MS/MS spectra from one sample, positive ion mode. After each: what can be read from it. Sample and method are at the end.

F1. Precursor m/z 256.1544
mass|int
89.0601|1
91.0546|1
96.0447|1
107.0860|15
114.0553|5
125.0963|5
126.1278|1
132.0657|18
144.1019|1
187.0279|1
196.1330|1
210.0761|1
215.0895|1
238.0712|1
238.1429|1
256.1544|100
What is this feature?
The ion is C13H22NO4+. (p = 0.98). Elutes at 62 s.
Annotated peaks: m/z 107.0860 C8H11+ | m/z 114.0553 C5H8NO2+ | m/z 125.0963 C8H13O+ | m/z 132.0657 C5H10NO3+ | m/z 196.1330 C11H18NO2+ (loss of C2H4O2) | m/z 256.1544 C13H22NO4+ (precursor)

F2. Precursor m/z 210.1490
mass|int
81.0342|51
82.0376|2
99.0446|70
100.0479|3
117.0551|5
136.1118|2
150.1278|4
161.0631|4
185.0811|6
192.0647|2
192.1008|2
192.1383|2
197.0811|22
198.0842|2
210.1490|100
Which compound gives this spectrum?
The ion is C12H20NO2+. (p = 0.98). Elutes at 52 s.
Annotated peaks: m/z 81.0342 C5H5O+ | m/z 99.0446 C5H7O2+ | m/z 150.1278 C10H16N+ (loss of C2H4O2) | m/z 210.1490 C12H20NO2+ (precursor)

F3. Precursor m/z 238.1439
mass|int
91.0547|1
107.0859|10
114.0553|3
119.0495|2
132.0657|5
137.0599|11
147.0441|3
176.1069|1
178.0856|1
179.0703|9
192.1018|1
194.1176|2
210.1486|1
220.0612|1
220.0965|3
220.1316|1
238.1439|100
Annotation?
The ion is C13H20NO3+. (p = 0.99). Elutes at 69 s.
Annotated peaks: m/z 91.0547 C7H7+ | m/z 107.0859 C8H11+ | m/z 114.0553 C5H8NO2+ | m/z 119.0495 C8H7O+ | m/z 132.0657 C5H10NO3+ | m/z 137.0599 C8H9O2+ | m/z 176.1069 C11H14NO+ (loss of C2H6O2) | m/z 178.0856 C10H12NO2+ (loss of C3H8O) | m/z 179.0703 C10H11O3+ (loss of C3H9N) | m/z 192.1018 C11H14NO2+ (loss of C2H6O) | m/z 194.1176 C11H16NO2+ (loss of C2H4O) | m/z 210.1486 C12H20NO2+ (loss of CO) | m/z 238.1439 C13H20NO3+ (precursor)

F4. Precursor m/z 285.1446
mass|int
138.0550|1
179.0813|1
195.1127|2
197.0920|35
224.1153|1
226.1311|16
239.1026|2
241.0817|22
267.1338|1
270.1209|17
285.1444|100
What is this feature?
[M+H]+ of Palythene (C13H20N2O5); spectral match. C1(NC=CC)=C(OC)C(=NCC(=O)O)CC(O)(CO)C1 The spectrum does not separate it from CCC=NC1=C(OC)C(=NCC(=O)O)CC(O)(CO)C1. Compound class: Organic acids and derivatives / Carboxylic acids and derivatives. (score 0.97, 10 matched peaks). Elutes at 59 s.
Annotated peaks: m/z 138.0550 C7H8NO2+ | m/z 179.0813 C9H11N2O2+ | m/z 195.1127 C10H15N2O2+ (loss of C3H6O3) | m/z 197.0920 C9H13N2O3+ (loss of C4H8O2) | m/z 226.1311 C11H18N2O3+• | m/z 239.1026 C11H15N2O4+ (loss of C2H6O) | m/z 241.0817 C10H13N2O5+ (loss of C3H8) | m/z 267.1338 C13H19N2O4+ (loss of H2O) | m/z 270.1209 C12H18N2O5+• | m/z 285.1444 C13H21N2O5+ (precursor)

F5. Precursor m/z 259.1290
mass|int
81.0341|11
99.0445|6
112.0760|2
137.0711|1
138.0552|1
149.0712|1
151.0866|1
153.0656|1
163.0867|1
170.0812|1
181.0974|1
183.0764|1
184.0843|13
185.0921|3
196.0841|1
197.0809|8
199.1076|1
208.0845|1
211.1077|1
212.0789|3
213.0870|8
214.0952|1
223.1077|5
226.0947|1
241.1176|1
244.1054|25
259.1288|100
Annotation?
Ion C11H19N2O5+, likely [M+H]+ of C11H18N2O5; structure open. (p = 0.99). Elutes at 46 s.
Annotated peaks: m/z 81.0341 C5H5O+ | m/z 99.0445 C5H7O2+ | m/z 112.0760 C6H10NO+ | m/z 151.0866 C8H11N2O+ | m/z 170.0812 C8H12NO3+ (loss of C3H7NO2) | m/z 184.0843 C8H12N2O3+• | m/z 185.0921 C8H13N2O3+ (loss of C3H6O2) | m/z 197.0809 C10H13O4+ (loss of CH6N2O) | m/z 199.1076 C9H15N2O3+ (loss of C2H4O2) | m/z 211.1077 C10H15N2O3+ (loss of CH4O2) | m/z 212.0789 C9H12N2O4+• | m/z 213.0870 C9H13N2O4+ (loss of C2H6O) | m/z 223.1077 C11H15N2O3+ (loss of 2 H2O) | m/z 244.1054 C10H16N2O5+• | m/z 259.1288 C11H19N2O5+ (precursor)
Candidates for C11H18N2O5 [M+H]+, with the chance of each: COC1=C(N)CC(O)(CO)CC1=NC=C(O)CO (in silico) (0.16) | other (0.84)

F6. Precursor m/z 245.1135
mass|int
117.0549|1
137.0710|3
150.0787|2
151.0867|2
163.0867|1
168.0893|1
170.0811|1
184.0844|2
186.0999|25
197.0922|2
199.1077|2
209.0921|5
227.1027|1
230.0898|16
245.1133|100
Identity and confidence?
The ion is C10H17N2O5+. Class: Carboxylic acids and derivatives. (p = 1.00). Elutes at 44 s.
Annotated peaks: m/z 137.0710 C7H9N2O+ | m/z 151.0867 C8H11N2O+ (loss of C2H6O4) | m/z 197.0922 C9H13N2O3+ (loss of CH4O2) | m/z 199.1077 C9H15N2O3+ (loss of CH2O2) | m/z 209.0921 C10H13N2O3+ (loss of 2 H2O) | m/z 227.1027 C10H15N2O4+ (loss of H2O) | m/z 230.0898 C9H14N2O5+• | m/z 245.1133 C10H17N2O5+ (precursor)

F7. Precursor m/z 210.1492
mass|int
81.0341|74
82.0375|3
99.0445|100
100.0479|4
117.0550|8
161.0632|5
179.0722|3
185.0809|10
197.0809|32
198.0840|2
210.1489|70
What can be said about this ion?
The ion is C12H20NO2+. (p = 0.98). Elutes at 43 s.
Annotated peaks: m/z 81.0341 C5H5O+ | m/z 99.0445 C5H7O2+ | m/z 210.1489 C12H20NO2+ (precursor)

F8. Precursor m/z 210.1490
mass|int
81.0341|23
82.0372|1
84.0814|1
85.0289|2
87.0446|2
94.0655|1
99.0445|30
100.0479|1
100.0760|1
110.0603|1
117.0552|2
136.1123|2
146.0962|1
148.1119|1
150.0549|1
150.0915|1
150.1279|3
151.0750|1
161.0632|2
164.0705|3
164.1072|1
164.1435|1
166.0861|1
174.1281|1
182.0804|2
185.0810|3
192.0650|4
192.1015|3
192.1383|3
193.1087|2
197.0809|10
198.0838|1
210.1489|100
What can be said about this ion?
The ion is C12H20NO2+. (p = 0.98). Elutes at 66 s.
Annotated peaks: m/z 81.0341 C5H5O+ | m/z 85.0289 C4H5O2+ | m/z 87.0446 C4H7O2+ | m/z 99.0445 C5H7O2+ | m/z 136.1123 C9H14N+ (loss of C3H6O2) | m/z 150.1279 C10H16N+ (loss of C2H4O2) | m/z 164.1072 C10H14NO+ (loss of C2H6O) | m/z 192.1383 C12H18NO+ (loss of H2O) | m/z 210.1489 C12H20NO2+ (precursor)

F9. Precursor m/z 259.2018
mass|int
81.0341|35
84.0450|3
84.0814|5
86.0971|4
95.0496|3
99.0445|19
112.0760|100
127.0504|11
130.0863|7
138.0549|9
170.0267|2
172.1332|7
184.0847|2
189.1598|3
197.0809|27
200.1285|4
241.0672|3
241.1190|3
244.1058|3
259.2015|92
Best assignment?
Ion C13H27N2O3+; neutral C13H26N2O3, RDBE 2; structure open. Elutes at 58 s.
Annotated peaks: m/z 81.0341 C5H5O+ | m/z 84.0814 C5H10N+ | m/z 86.0971 C5H12N+ | m/z 99.0445 C5H7O2+ | m/z 112.0760 C6H10NO+ | m/z 127.0504 C5H7N2O2+ | m/z 130.0863 C6H12NO2+ | m/z 138.0549 C7H8NO2+ | m/z 172.1332 C9H18NO2+ (loss of C4H9NO) | m/z 259.2015 C13H27N2O3+ (precursor)

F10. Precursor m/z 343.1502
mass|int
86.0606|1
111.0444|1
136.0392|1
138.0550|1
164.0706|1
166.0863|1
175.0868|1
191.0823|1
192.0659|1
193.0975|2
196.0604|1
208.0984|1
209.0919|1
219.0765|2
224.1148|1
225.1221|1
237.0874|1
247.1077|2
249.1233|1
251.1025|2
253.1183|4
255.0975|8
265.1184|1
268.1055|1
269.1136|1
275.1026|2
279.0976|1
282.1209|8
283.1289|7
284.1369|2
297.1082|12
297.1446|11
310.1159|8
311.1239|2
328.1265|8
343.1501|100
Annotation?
Ion C15H23N2O7+, likely [M+H]+ of C15H22N2O7; structure open. Class: Carboxylic acids and derivatives. (p = 1.00). Elutes at 54 s.
Annotated peaks: m/z 86.0606 C4H8NO+ | m/z 111.0444 C6H7O2+ | m/z 136.0392 C7H6NO2+ | m/z 138.0550 C7H8NO2+ | m/z 164.0706 C9H10NO2+ | m/z 166.0863 C9H12NO2+ | m/z 175.0868 C10H11N2O+ | m/z 191.0823 C10H11N2O2+ | m/z 192.0659 C10H10NO3+ | m/z 193.0975 C10H13N2O2+ | m/z 196.0604 C9H10NO4+ | m/z 209.0919 C10H13N2O3+ | m/z 237.0874 C11H13N2O4+ | m/z 247.1077 C13H15N2O3+ (loss of C2H8O4) | m/z 249.1233 C13H17N2O3+ (loss of C2H6O4) | m/z 251.1025 C12H15N2O4+ (loss of C3H8O3) | m/z 253.1183 C12H17N2O4+ (loss of C3H6O3) | m/z 255.0975 C11H15N2O5+ (loss of C4H8O2) | m/z 265.1184 C13H17N2O4+ (loss of C2H6O3) | m/z 269.1136 C12H17N2O5+ (loss of C3H6O2) | m/z 275.1026 C14H15N2O4+ (loss of CH8O3) | m/z 279.0976 C13H15N2O5+ (loss of C2H8O2) | m/z 282.1209 C13H18N2O5+• | m/z 283.1289 C13H19N2O5+ (loss of C2H4O2) | m/z 284.1369 C13H20N2O5+• | m/z 297.1082 C13H17N2O6+ (loss of C2H6O) | m/z 297.1446 C14H21N2O5+ (loss of CH2O2) | m/z 310.1159 C14H18N2O6+• | m/z 311.1239 C14H19N2O6+ (loss of CH4O) | m/z 328.1265 C14H20N2O7+• | m/z 343.1501 C15H23N2O7+ (precursor)

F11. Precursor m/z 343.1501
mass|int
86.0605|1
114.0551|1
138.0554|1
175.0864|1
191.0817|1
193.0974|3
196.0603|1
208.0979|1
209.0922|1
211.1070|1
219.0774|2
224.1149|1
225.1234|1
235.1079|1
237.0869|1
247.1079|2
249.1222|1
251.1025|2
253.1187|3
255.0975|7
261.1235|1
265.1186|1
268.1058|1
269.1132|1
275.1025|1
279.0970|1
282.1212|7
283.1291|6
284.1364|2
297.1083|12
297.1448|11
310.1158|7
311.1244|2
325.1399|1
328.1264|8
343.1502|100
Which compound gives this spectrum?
Ion C15H23N2O7+, likely [M+H]+ of C15H22N2O7; structure open. Class: Carboxylic acids and derivatives. (p = 1.00). Elutes at 66 s.
Annotated peaks: m/z 86.0605 C4H8NO+ | m/z 114.0551 C5H8NO2+ | m/z 138.0554 C7H8NO2+ | m/z 175.0864 C10H11N2O+ | m/z 191.0817 C10H11N2O2+ | m/z 193.0974 C10H13N2O2+ | m/z 196.0603 C9H10NO4+ | m/z 208.0979 C11H14NO3+ | m/z 209.0922 C10H13N2O3+ | m/z 225.1234 C11H17N2O3+ | m/z 235.1079 C12H15N2O3+ | m/z 237.0869 C11H13N2O4+ | m/z 247.1079 C13H15N2O3+ (loss of C2H8O4) | m/z 251.1025 C12H15N2O4+ (loss of C3H8O3) | m/z 253.1187 C12H17N2O4+ (loss of C3H6O3) | m/z 255.0975 C11H15N2O5+ (loss of C4H8O2) | m/z 261.1235 C14H17N2O3+ (loss of CH6O4) | m/z 265.1186 C13H17N2O4+ (loss of C2H6O3) | m/z 268.1058 C12H16N2O5+• | m/z 269.1132 C12H17N2O5+ (loss of C3H6O2) | m/z 275.1025 C14H15N2O4+ (loss of CH8O3) | m/z 282.1212 C13H18N2O5+• | m/z 283.1291 C13H19N2O5+ (loss of C2H4O2) | m/z 284.1364 C13H20N2O5+• | m/z 297.1083 C13H17N2O6+ (loss of C2H6O) | m/z 297.1448 C14H21N2O5+ (loss of CH2O2) | m/z 310.1158 C14H18N2O6+• | m/z 311.1244 C14H19N2O6+ (loss of CH4O) | m/z 325.1399 C15H21N2O6+ (loss of H2O) | m/z 328.1264 C14H20N2O7+• | m/z 343.1502 C15H23N2O7+ (precursor)

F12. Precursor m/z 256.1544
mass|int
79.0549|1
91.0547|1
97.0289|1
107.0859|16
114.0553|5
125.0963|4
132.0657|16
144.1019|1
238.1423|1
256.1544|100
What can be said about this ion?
The ion is C13H22NO4+. (p = 0.98). Elutes at 49 s.
Annotated peaks: m/z 97.0289 C5H5O2+ | m/z 107.0859 C8H11+ | m/z 114.0553 C5H8NO2+ | m/z 125.0963 C8H13O+ | m/z 132.0657 C5H10NO3+ | m/z 256.1544 C13H22NO4+ (precursor)

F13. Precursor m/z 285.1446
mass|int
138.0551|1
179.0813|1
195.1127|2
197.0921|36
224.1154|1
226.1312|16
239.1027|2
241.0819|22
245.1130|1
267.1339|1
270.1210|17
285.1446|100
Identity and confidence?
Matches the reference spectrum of Palythene. Formula C13H20N2O5, ion [M+H]+, structure CC=CNC1=C(OC)C(=NCC(=O)O)CC(O)(CO)C1. The spectrum does not separate it from CCC=NC1=C(OC)C(=NCC(=O)O)CC(O)(CO)C1. Belongs to Carboxylic acids and derivatives. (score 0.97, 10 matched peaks). Elutes at 47 s.
Annotated peaks: m/z 138.0551 C7H8NO2+ | m/z 179.0813 C9H11N2O2+ | m/z 195.1127 C10H15N2O2+ (loss of C3H6O3) | m/z 197.0921 C9H13N2O3+ (loss of C4H8O2) | m/z 226.1312 C11H18N2O3+• | m/z 239.1027 C11H15N2O4+ (loss of C2H6O) | m/z 241.0819 C10H13N2O5+ (loss of C3H8) | m/z 267.1339 C13H19N2O4+ (loss of H2O) | m/z 270.1210 C12H18N2O5+• | m/z 285.1446 C13H21N2O5+ (precursor)

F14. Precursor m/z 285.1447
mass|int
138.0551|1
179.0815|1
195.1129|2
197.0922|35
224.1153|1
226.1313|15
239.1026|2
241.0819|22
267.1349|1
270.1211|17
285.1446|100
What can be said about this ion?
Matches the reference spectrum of Palythene. Formula C13H20N2O5, ion [M+H]+, structure CC=CNC1=C(OC)C(=NCC(=O)O)CC(O)(CO)C1. Could also be CCC=NC1=C(OC)C(=NCC(=O)O)CC(O)(CO)C1. (Organic acids and derivatives / Carboxylic acids and derivatives). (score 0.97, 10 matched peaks). Elutes at 53 s.
Annotated peaks: m/z 138.0551 C7H8NO2+ | m/z 179.0815 C9H11N2O2+ | m/z 195.1129 C10H15N2O2+ (loss of C3H6O3) | m/z 197.0922 C9H13N2O3+ (loss of C4H8O2) | m/z 226.1313 C11H18N2O3+• | m/z 239.1026 C11H15N2O4+ (loss of C2H6O) | m/z 241.0819 C10H13N2O5+ (loss of C3H8) | m/z 267.1349 C13H19N2O4+ (loss of H2O) | m/z 270.1211 C12H18N2O5+• | m/z 285.1446 C13H21N2O5+ (precursor)

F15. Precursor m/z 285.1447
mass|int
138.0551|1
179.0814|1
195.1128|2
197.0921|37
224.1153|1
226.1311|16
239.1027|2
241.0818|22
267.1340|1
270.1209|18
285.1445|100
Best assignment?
[M+H]+ of Palythene (C13H20N2O5); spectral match. O=C(O)CN=C1CC(O)(CO)CC(NC=CC)=C1OC Alternative with the same formula: CCC=NC1=C(OC)C(=NCC(=O)O)CC(O)(CO)C1. Belongs to Organic acids and derivatives / Carboxylic acids and derivatives. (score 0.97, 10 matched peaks). Elutes at 65 s.
Annotated peaks: m/z 138.0551 C7H8NO2+ | m/z 179.0814 C9H11N2O2+ | m/z 195.1128 C10H15N2O2+ (loss of C3H6O3) | m/z 197.0921 C9H13N2O3+ (loss of C4H8O2) | m/z 226.1311 C11H18N2O3+• | m/z 239.1027 C11H15N2O4+ (loss of C2H6O) | m/z 241.0818 C10H13N2O5+ (loss of C3H8) | m/z 267.1340 C13H19N2O4+ (loss of H2O) | m/z 270.1209 C12H18N2O5+• | m/z 285.1445 C13H21N2O5+ (precursor)

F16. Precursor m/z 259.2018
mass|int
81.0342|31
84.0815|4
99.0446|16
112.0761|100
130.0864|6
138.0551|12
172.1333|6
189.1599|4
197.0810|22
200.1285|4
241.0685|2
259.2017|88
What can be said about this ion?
Formula only (level 4): C13H26N2O3, [M+H]+. Elutes at 70 s.
Annotated peaks: m/z 81.0342 C5H5O+ | m/z 84.0815 C5H10N+ | m/z 99.0446 C5H7O2+ | m/z 112.0761 C6H10NO+ | m/z 130.0864 C6H12NO2+ | m/z 138.0551 C7H8NO2+ | m/z 172.1333 C9H18NO2+ (loss of C4H9NO) | m/z 189.1599 C9H21N2O2+ (loss of C4H6O) | m/z 259.2017 C13H27N2O3+ (precursor)

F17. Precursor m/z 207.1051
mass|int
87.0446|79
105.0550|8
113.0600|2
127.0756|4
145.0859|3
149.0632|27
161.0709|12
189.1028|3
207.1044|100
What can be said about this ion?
C9H19O3S+ fits the precursor and fragments; [M+H]+ of C9H18O3S. Structure not assigned. Elutes at 62 s.
Annotated peaks: m/z 87.0446 C4H7O2+ | m/z 105.0550 C4H9O3+ | m/z 127.0756 C7H11O2+ (loss of C2H8OS) | m/z 145.0859 C7H13O3+ (loss of C2H6S) | m/z 149.0632 C6H13O2S+ (loss of C3H6O) | m/z 207.1044 C9H19O3S+ (precursor)

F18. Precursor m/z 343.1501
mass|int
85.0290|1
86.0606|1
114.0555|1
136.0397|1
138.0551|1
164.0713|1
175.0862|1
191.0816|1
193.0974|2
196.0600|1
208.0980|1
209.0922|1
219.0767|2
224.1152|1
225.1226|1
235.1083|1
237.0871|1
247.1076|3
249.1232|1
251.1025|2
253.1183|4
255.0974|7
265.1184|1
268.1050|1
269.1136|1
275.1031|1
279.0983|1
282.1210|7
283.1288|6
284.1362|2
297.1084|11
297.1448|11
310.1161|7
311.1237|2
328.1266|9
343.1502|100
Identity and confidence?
Ion C15H23N2O7+, likely [M+H]+ of C15H22N2O7; structure open. Class: Carboxylic acids and derivatives. (p = 1.00). Elutes at 48 s.
Annotated peaks: m/z 85.0290 C4H5O2+ | m/z 86.0606 C4H8NO+ | m/z 114.0555 C5H8NO2+ | m/z 136.0397 C7H6NO2+ | m/z 138.0551 C7H8NO2+ | m/z 164.0713 C9H10NO2+ | m/z 175.0862 C10H11N2O+ | m/z 191.0816 C10H11N2O2+ | m/z 193.0974 C10H13N2O2+ | m/z 196.0600 C9H10NO4+ | m/z 208.0980 C11H14NO3+ | m/z 209.0922 C10H13N2O3+ | m/z 235.1083 C12H15N2O3+ | m/z 237.0871 C11H13N2O4+ | m/z 247.1076 C13H15N2O3+ (loss of C2H8O4) | m/z 249.1232 C13H17N2O3+ (loss of C2H6O4) | m/z 251.1025 C12H15N2O4+ (loss of C3H8O3) | m/z 253.1183 C12H17N2O4+ (loss of C3H6O3) | m/z 255.0974 C11H15N2O5+ (loss of C4H8O2) | m/z 265.1184 C13H17N2O4+ (loss of C2H6O3) | m/z 269.1136 C12H17N2O5+ (loss of C3H6O2) | m/z 275.1031 C14H15N2O4+ (loss of CH8O3) | m/z 279.0983 C13H15N2O5+ (loss of C2H8O2) | m/z 282.1210 C13H18N2O5+• | m/z 283.1288 C13H19N2O5+ (loss of C2H4O2) | m/z 297.1084 C13H17N2O6+ (loss of C2H6O) | m/z 297.1448 C14H21N2O5+ (loss of CH2O2) | m/z 310.1161 C14H18N2O6+• | m/z 311.1237 C14H19N2O6+ (loss of CH4O) | m/z 328.1266 C14H20N2O7+• | m/z 343.1502 C15H23N2O7+ (precursor)

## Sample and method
Source given for the study: environmental samples
Acquired on: Q Exactive
Study design: Coastal seawater dissolved organic matter extracted by solid phase (PPL) from Hawaii sites was profiled by non-targeted LC-MS/MS. Samples come from two surveys (SMART and MBHUI) with blanks and QC runs.
Preparation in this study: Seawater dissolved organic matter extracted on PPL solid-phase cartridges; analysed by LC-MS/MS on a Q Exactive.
Setting: coastal survey (SMART)
Extract: PPL solid phase extraction
Material: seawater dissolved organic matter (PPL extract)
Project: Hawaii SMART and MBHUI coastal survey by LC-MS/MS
Tags: DOM, Hawaii, Non-targeted LC-MS/MS
